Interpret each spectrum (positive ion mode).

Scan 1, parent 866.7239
547.473 100 C35H63O4+
95.085 63 C7H11+
545.457 57 C35H61O4+
317.209 51
121.101 48 C9H13+
337.274 42 C21H37O3+
109.101 40 C8H13+
569.457 40 C37H61O4+
119.086 39 C9H11+
135.117 38 C10H15+
133.101 36 C10H13+
93.070 35 C7H9+
91.054 32 C7H7+
131.086 31 C10H11+
571.473 30 C37H63O4+
105.070 28 C8H9+
161.133 28 C12H17+
285.242 28 C17H33O3+
123.117 27 C9H15+
599.504 27 C39H67O4+
573.488 25 C37H65O4+
107.086 25 C8H11+
201.164 24 C15H21+
145.101 23 C11H13+
263.237 22 C18H31O+
159.117 21 C12H15+
147.117 21 C11H15+
117.070 21 C9H9+
149.133 19 C11H17+
175.148 19 C13H19+
203.180 18 C15H23+
173.133 18 C13H17+
621.489 17 C41H65O4+
163.148 16 C12H19+
137.133 15 C10H17+
311.259 15 C19H35O3+
Annotation: Lipid: TG 52:7 (C55H92O6, [M+NH4]+). RT 26.2 min.

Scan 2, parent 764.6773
467.410 100 C29H55O4+
491.447 90 C32H59O3+
575.523 64 C34H71O6+ (loss of C13H19N)
465.413 42
577.508 39 C36H67NO4+•
549.506 30
747.595 23
519.450 20
547.494 19 C32H67O6+
493.390 18 C30H53O5+
521.444 11 C32H59NO4+•
603.526 9
463.397 5
495.509 4
Annotation: Composition C47H90NO6+; not identified further. Likely class: Glycerolipids. RT 26.2 min.

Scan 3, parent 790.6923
575.504 100 C37H67O4+
517.426 82 C33H57O4+
493.426 66 C31H57O4+
495.442 62 C31H59O4+
95.085 43 C7H11+
491.411 41 C31H55O4+
603.536 31 C39H71O4+ (loss of C10H21NO2)
109.101 30 C8H13+
549.489 29 C35H65O4+
121.101 29 C9H13+
545.457 28 C35H61O4+
163.148 27 C12H19+
519.442 25 C33H59O4+
135.117 23 C10H15+
123.117 21 C9H15+
573.488 21 C37H65O4+
313.275 21 C19H37O3+
107.086 16 C8H11+
97.101 15 C7H13+
547.475 15 C35H63O4+
239.238 15 C16H31O+
577.519 15 C37H69O4+
93.070 15 C7H9+
263.237 14 C18H31O+
508.510 14 C33H66NO2+
521.458 13 C33H61O4+
137.133 11 C10H17+
285.243 11 C17H33O3+
265.253 10 C18H33O+
149.133 9 C11H17+
339.290 9 C21H39O3+
133.101 8 C10H13+
257.212 8 C15H29O3+
161.133 8 C12H17+
243.211 8 C18H27+
261.222 8 C18H29O+
Annotation: triacylglycerol; TG 46:3; C49H88O6; [M+NH4]+. Sum composition; the individual chains are not resolved. RT 26.4 min.

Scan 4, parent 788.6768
491.410 100 C31H55O4+
184.074 50
599.504 41 C39H67O4+ (loss of C10H23NO2)
493.426 32 C31H57O4+
489.395 28 C31H53O4+
95.085 22 C7H11+
517.426 17 C33H57O4+
135.117 16 C10H15+
109.101 14 C8H13+
601.520 14 C39H69O4+ (loss of C10H21NO2)
263.237 13 C18H31O+
121.101 13 C9H13+
155.143 13 C10H19O+
571.473 12 C37H63O4+
573.488 10 C37H65O4+
123.117 9 C9H15+
545.457 9 C35H61O4+
137.133 8 C10H17+
107.086 8 C8H11+
261.222 8 C18H29O+
149.133 7 C11H17+
93.070 6 C7H9+
163.148 6 C12H19+
543.440 6 C35H59O4+
245.227 5 C18H29+
337.274 5 C21H37O3+
265.253 5 C18H33O+
519.440 5 C33H59O4+
97.101 5 C7H13+
161.133 5 C12H17+
147.117 4 C11H15+
133.101 4 C10H13+
Annotation: [M+NH4]+ of TG 46:4, C49H86O6 (rule-based lipid annotation). Sum composition; the individual chains are not resolved. RT 25.6 min.

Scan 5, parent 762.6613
465.395 100 C29H53O4+
489.395 52 C31H53O4+
575.504 45 C37H67O4+ (loss of C10H21NO2)
463.379 43 C29H51O4+
467.410 32 C29H55O4+
601.520 28 C39H69O4+ (loss of C8H19NO2)
135.117 26 C10H15+
95.085 26 C7H11+
491.410 23 C31H55O4+
517.426 22 C33H57O4+
573.488 22 C37H65O4+ (loss of C10H23NO2)
545.457 19 C35H61O4+
109.101 18 C8H13+
263.237 15 C18H31O+
432.352 13
121.101 13 C9H13+
547.474 13 C35H63O4+
123.117 11 C9H15+
184.074 9
107.086 9 C8H11+
127.112 8 C8H15O+
93.070 8 C7H9+
261.222 8 C18H29O+
137.133 7 C10H17+
265.253 7 C18H33O+
163.148 7 C12H19+
149.133 7 C11H17+
97.101 7 C7H13+
519.442 7 C33H59O4+
155.143 6 C10H19O+
239.237 6 C16H31O+
153.128 5 C10H17O+
245.227 5 C18H29+
493.427 5 C31H57O4+
337.274 5 C21H37O3+
133.101 4 C10H13+
Annotation: Lipid: TG 44:3 (C47H84O6, [M+NH4]+). Only the total of carbons and double bonds is known. RT 25.6 min.

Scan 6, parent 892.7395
875.715 100 C57H95O6+ (loss of NH3)
573.496 50
571.494 30 C34H67O6+
597.484 29
619.537 20
595.497 18 C39H65NO3+•
621.526 14 C42H69O3+
599.522 12
892.740 11 C57H98NO6+ (precursor)
593.478 10 C36H65O6+
857.708 8
577.515 7
Annotation: Composition C57H98NO6+; not identified further. Likely class: Glycerolipids. RT 26.2 min.

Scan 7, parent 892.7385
597.489 100 C39H65O4+
595.473 43 C39H63O4+
261.222 25 C18H29O+
121.101 23 C9H13+
95.085 23 C7H11+
135.117 19 C10H15+
107.086 16 C8H11+
93.070 15 C7H9+
109.101 14 C8H13+
133.101 12 C10H13+
149.133 12 C11H17+
263.238 11 C18H31O+
119.086 10 C9H11+
161.133 10 C12H17+
147.117 9 C11H15+
123.117 9 C9H15+
105.070 8 C8H9+
91.054 7 C7H7+
163.149 7 C12H19+
173.133 7 C13H17+
175.148 6 C13H19+
145.102 6 C11H13+
159.117 6 C12H15+
335.259 6 C21H35O3+
131.086 6 C10H11+
337.274 5 C21H37O3+
243.211 4 C18H27+
317.248 4 C21H33O2+
Annotation: [M+NH4]+ of TG 54:8, C57H94O6 (rule-based lipid annotation). RT 26.0 min.

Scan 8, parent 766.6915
521.458 100 C33H61O4+
549.489 79 C35H65O4+
493.427 76 C31H57O4+
467.410 74 C29H55O4+
495.442 62 C31H59O4+
95.085 43 C7H11+
522.461 41
550.493 35
109.101 34 C8H13+
494.430 28
468.414 27
496.445 24
577.520 20 C37H69O4+ (loss of C10H23NO2)
183.175 20 C12H23O+
211.206 18 C14H27O+
123.117 18 C9H15+
97.101 15 C7H13+
135.117 14 C10H15+
265.253 14 C18H33O+
121.101 13 C9H13+
237.222 13 C16H29O+
137.133 11 C10H17+
111.117 10 C8H15+
239.238 9 C16H31O+
523.474 9 C33H63O4+
578.524 8
155.143 7 C10H19O+
149.133 6 C11H17+
219.211 5 C16H27+
247.243 5 C18H31+
165.164 5 C12H21+
524.477 4
Annotation: triacylglycerol; TG 44:1; C47H88O6; [M+NH4]+. RT 26.6 min.

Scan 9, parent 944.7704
599.505 100 C39H67O4+
647.505 58 C43H67O4+
95.085 47 C7H11+
109.101 31 C8H13+
337.275 28 C21H37O3+
91.054 27 C7H7+
121.101 27 C9H13+
133.101 27 C10H13+
263.238 27 C18H31O+
93.070 25 C7H9+
119.086 25 C9H11+
123.117 21 C9H15+
107.086 21 C8H11+
131.086 21 C10H11+
105.070 21 C8H9+
147.117 19 C11H15+
135.117 19 C10H15+
161.133 19 C12H17+
623.505 15 C41H67O4+
117.070 15 C9H9+
175.148 15 C13H19+
145.102 14 C11H13+
159.117 13 C12H15+
203.180 13 C15H23+
149.133 12 C11H17+
597.490 10
171.117 10 C13H15+
163.148 10 C12H19+
137.133 10 C10H17+
245.227 9 C18H29+
129.070 9 C10H9+
173.133 9 C13H17+
185.133 9 C14H17+
201.164 8 C15H21+
157.101 8 C12H13+
143.086 8 C11H11+
Annotation: triacylglycerol; TG 58:10; C61H98O6; [M+NH4]+. Only the total of carbons and double bonds is known. RT 26.5 min.

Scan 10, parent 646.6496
264.269 100 C18H34N+
282.280 19 C18H36NO+
252.269 12 C17H34N+
278.285 7 C19H36N+
292.301 6 C20H38N+
Annotation: Fragments are those of a ceramide. Mass fits Cer 18:1;O2/25:0, C43H85NO3, as [M+H-H2O]+. Double-bond positions are not determined. RT 25.7 min.

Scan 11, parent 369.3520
369.352 100 C27H45+ (precursor)
161.133 13 C12H17+
147.117 11 C11H15+
135.117 9 C10H15+
175.148 7 C13H19+ (loss of C14H26)
149.133 6 C11H17+
109.101 6 C8H13+
243.211 6 C18H27+ (loss of C9H18)
257.227 5 C19H29+ (loss of C8H16)
215.180 5 C16H23+ (loss of C11H22)
189.164 5 C14H21+ (loss of C13H24)
259.243 5 C19H31+ (loss of C8H14)
95.085 5 C7H11+
203.180 5 C15H23+ (loss of C12H22)
233.227 4 C17H29+ (loss of C10H16)
287.274 4 C21H35+ (loss of C6H10)
123.117 3 C9H15+
229.195 3 C17H25+ (loss of C10H20)
163.148 3 C12H19+
273.258 3 C20H33+ (loss of C7H12)
121.101 3 C9H13+
219.211 3 C16H27+ (loss of C11H18)
247.242 3 C18H31+ (loss of C9H14)
327.079 3
201.164 2 C15H21+ (loss of C12H24)
133.101 2 C10H13+
97.101 2 C7H13+
205.195 2 C15H25+ (loss of C12H20)
137.133 2 C10H17+
217.195 2 C16H25+ (loss of C11H20)
111.117 2 C8H15+
245.227 2 C18H29+ (loss of C9H16)
193.196 2 C14H25+ (loss of C13H20)
179.180 2 C13H23+ (loss of C14H22)
177.164 1 C13H21+ (loss of C14H24)
165.164 1 C12H21+
Annotation: Composition C27H45+; not identified further. Likely class: Steroids and steroid derivatives. RT 25.8 min.

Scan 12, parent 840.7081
519.441 100 C33H59O4+
95.085 62 C7H11+
543.441 55 C35H59O4+
121.101 52 C9H13+
109.101 41 C8H13+
337.274 34 C21H37O3+
573.487 34 C37H65O4+
547.472 34 C35H63O4+
545.457 33 C35H61O4+
135.117 33 C10H15+
133.101 32 C10H13+
599.505 29 C39H67O4+
107.085 28 C8H11+
119.086 27 C9H11+
203.180 27 C15H23+
521.457 27 C33H61O4+
569.456 26 C37H61O4+
123.117 24 C9H15+
93.070 24 C7H9+
91.054 24 C7H7+
257.211 23 C15H29O3+
161.133 23 C12H17+
147.117 22 C11H15+
105.070 22 C8H9+
163.148 21 C12H19+
131.086 20 C10H11+
263.237 20 C18H31O+
595.473 18 C39H63O4+
149.133 17 C11H17+
175.148 16 C13H19+
137.133 15 C10H17+
311.258 15 C19H35O3+
623.504 15 C41H67O4+
597.489 15 C39H65O4+
285.243 15 C17H33O3+
145.102 15 C11H13+
Annotation: triacylglycerol; TG 50:6; C53H90O6; [M+NH4]+. Sum composition; the individual chains are not resolved. RT 26.1 min.

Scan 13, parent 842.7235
547.473 100 C35H63O4+
545.457 89 C35H61O4+
597.488 54 C39H65O4+
95.085 32 C7H11+
571.473 32 C37H63O4+
121.101 26 C9H13+
109.101 25 C8H13+
135.117 21 C10H15+
599.504 21 C39H67O4+
261.222 21 C18H29O+
263.237 18 C18H31O+
123.117 17 C9H15+
93.070 15 C7H9+
337.274 14 C21H37O3+
573.488 12 C37H65O4+
107.086 12 C8H11+
149.133 12 C11H17+
163.148 11 C12H19+
211.206 11 C14H27O+
133.101 11 C10H13+
161.133 11 C12H17+
97.101 8 C7H13+
137.133 8 C10H17+
543.442 8 C35H59O4+
147.117 8 C11H15+
311.258 8 C19H35O3+
243.211 7 C18H27+
175.149 7 C13H19+
119.085 7 C9H11+
237.221 7 C16H29O+
285.243 7 C17H33O3+
91.054 6 C7H7+
173.132 5 C13H17+
105.070 5 C8H9+
111.117 5 C8H15+
245.227 5 C18H29+
Annotation: Level 3: TG 50:5 | C53H92O6 | [M+NH4]+. RT 26.4 min.

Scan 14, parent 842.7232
521.457 100 C33H61O4+
549.488 83 C35H65O4+
95.085 55 C7H11+
547.473 54 C35H63O4+
571.473 48 C37H63O4+
121.101 45 C9H13+
109.101 44 C8H13+
545.457 41 C35H61O4+
569.457 39 C37H61O4+
135.117 38 C10H15+
597.488 36 C39H65O4+
311.258 31 C19H35O3+
161.133 30 C12H17+
119.086 27 C9H11+
133.101 27 C10H13+
123.117 25 C9H15+
93.070 24 C7H9+
91.054 23 C7H7+
543.441 23 C35H59O4+
105.070 23 C8H9+
285.242 22 C17H33O3+
203.180 22 C15H23+
107.085 22 C8H11+
313.274 21 C19H37O3+
149.133 19 C11H17+
237.222 19 C16H29O+
163.148 18 C12H19+
131.086 17 C10H11+
97.101 17 C7H13+
339.290 17 C21H39O3+
147.117 17 C11H15+
599.505 16 C39H67O4+
601.519 15 C39H69O4+
175.148 15 C13H19+
137.133 14 C10H17+
211.206 14 C14H27O+
Annotation: triacylglycerol; TG 50:5; C53H92O6; [M+NH4]+. RT 26.6 min.

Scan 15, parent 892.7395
573.488 100 C37H65O4+
597.489 84 C39H65O4+
95.085 73 C7H11+
121.101 71 C9H13+
571.474 59 C37H63O4+
595.473 55 C39H63O4+
337.275 52 C21H37O3+
135.117 51 C10H15+
93.070 49 C7H9+
109.101 47 C8H13+
107.086 45 C8H11+
311.259 44 C19H35O3+
119.086 42 C9H11+
91.054 42 C7H7+
133.101 41 C10H13+
161.133 40 C12H17+
131.086 36 C10H11+
163.148 36 C12H19+
105.070 35 C8H9+
599.505 35 C39H67O4+
147.117 32 C11H15+
123.117 31 C9H15+
145.102 30 C11H13+
621.489 30 C41H65O4+
149.133 30 C11H17+
175.149 29 C13H19+
263.237 28 C18H31O+
117.070 27 C9H9+
159.117 26 C12H15+
201.164 26 C15H21+
173.133 25 C13H17+
335.259 22 C21H35O3+
577.520 21 C37H69O4+
243.211 20 C18H27+
261.222 20 C18H29O+
317.209 20
Annotation: Level 3: TG 54:8 | C57H94O6 | [M+NH4]+. Only the total of carbons and double bonds is known. RT 26.2 min.

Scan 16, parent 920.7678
623.504 100 C41H67O4+
95.085 63 C7H11+
573.488 54 C37H65O4+
121.101 53 C9H13+
599.504 48 C39H67O4+
625.519 47 C41H69O4+
135.117 40 C10H15+
93.070 38 C7H9+
109.101 37 C8H13+
649.520 37 C43H69O4+
597.489 35 C39H65O4+
107.086 35 C8H11+
133.101 33 C10H13+
91.054 31 C7H7+
131.086 31 C10H11+
119.086 30 C9H11+
337.274 27 C21H37O3+
161.133 27 C12H17+
105.070 26 C8H9+
123.117 25 C9H15+
263.237 24 C18H31O+
147.117 23 C11H15+
163.148 23 C12H19+
145.101 22 C11H13+
149.133 22 C11H17+
159.117 19 C12H15+
173.133 17 C13H17+
175.148 17 C13H19+
117.070 17 C9H9+
201.164 16 C15H21+
137.133 14 C10H17+
187.148 12 C14H19+
261.222 11 C18H29O+
237.222 11 C16H29O+
313.253 10 C22H33O+
97.101 10 C7H13+
Annotation: triacylglycerol; TG 56:8; C59H98O6; [M+NH4]+. RT 26.7 min.

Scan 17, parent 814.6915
517.426 100 C33H57O4+
519.442 95 C33H59O4+
184.074 68
597.489 55 C39H65O4+
95.085 44 C7H11+
109.101 34 C8H13+
121.101 29 C9H13+
599.505 24 C39H67O4+
261.222 23 C18H29O+
135.117 22 C10H15+
263.238 20 C18H31O+
163.149 17 C12H19+
107.086 16 C8H11+
183.175 16 C12H23O+
123.117 16 C9H15+
93.070 16 C7H9+
149.133 13 C11H17+
543.441 13 C35H59O4+
133.101 12 C10H13+
337.274 12 C21H37O3+
571.473 12 C37H63O4+
161.133 11 C12H17+
147.117 10 C11H15+
97.101 9 C7H13+
119.086 9 C9H11+
175.149 8 C13H19+
91.054 7 C7H7+
185.078 7
137.133 7 C10H17+
243.211 7 C18H27+
257.212 7 C15H29O3+
245.227 6 C18H29+
339.290 6 C21H39O3+
105.070 6 C8H9+
545.458 6 C35H61O4+
159.117 6 C12H15+
Annotation: Lipid: TG 48:5 (C51H88O6, [M+NH4]+). Only the total of carbons and double bonds is known. RT 25.8 min.

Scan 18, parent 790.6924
493.426 100 C31H57O4+
517.426 75 C33H57O4+
495.442 64 C31H59O4+
575.504 57 C37H67O4+
491.410 56 C31H55O4+
545.457 51 C35H61O4+
573.488 48 C37H65O4+
95.085 42 C7H11+
519.442 36 C33H59O4+
109.101 32 C8H13+
601.520 28 C39H69O4+ (loss of C10H23NO2)
547.473 23 C35H63O4+
121.101 23 C9H13+
135.117 20 C10H15+
123.117 19 C9H15+
163.148 17 C12H19+
263.237 16 C18H31O+
261.222 15 C18H29O+
521.457 15 C33H61O4+
97.101 12 C7H13+
313.274 11 C19H37O3+
107.085 11 C8H11+
183.175 10 C12H23O+
137.133 10 C10H17+
93.070 10 C7H9+
149.133 10 C11H17+
603.534 10 C39H71O4+ (loss of C10H21NO2)
239.237 9 C16H31O+
265.253 9 C18H33O+
337.274 9 C21H37O3+
211.206 8 C14H27O+
181.159 8 C12H21O+
133.101 7 C10H13+
155.143 7 C10H19O+
339.289 6 C21H39O3+
237.222 6 C16H29O+
Annotation: triacylglycerol; TG 46:3; C49H88O6; [M+NH4]+. Only the total of carbons and double bonds is known. RT 26.3 min.

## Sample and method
MS platform: LTQ Velos ETD
Sample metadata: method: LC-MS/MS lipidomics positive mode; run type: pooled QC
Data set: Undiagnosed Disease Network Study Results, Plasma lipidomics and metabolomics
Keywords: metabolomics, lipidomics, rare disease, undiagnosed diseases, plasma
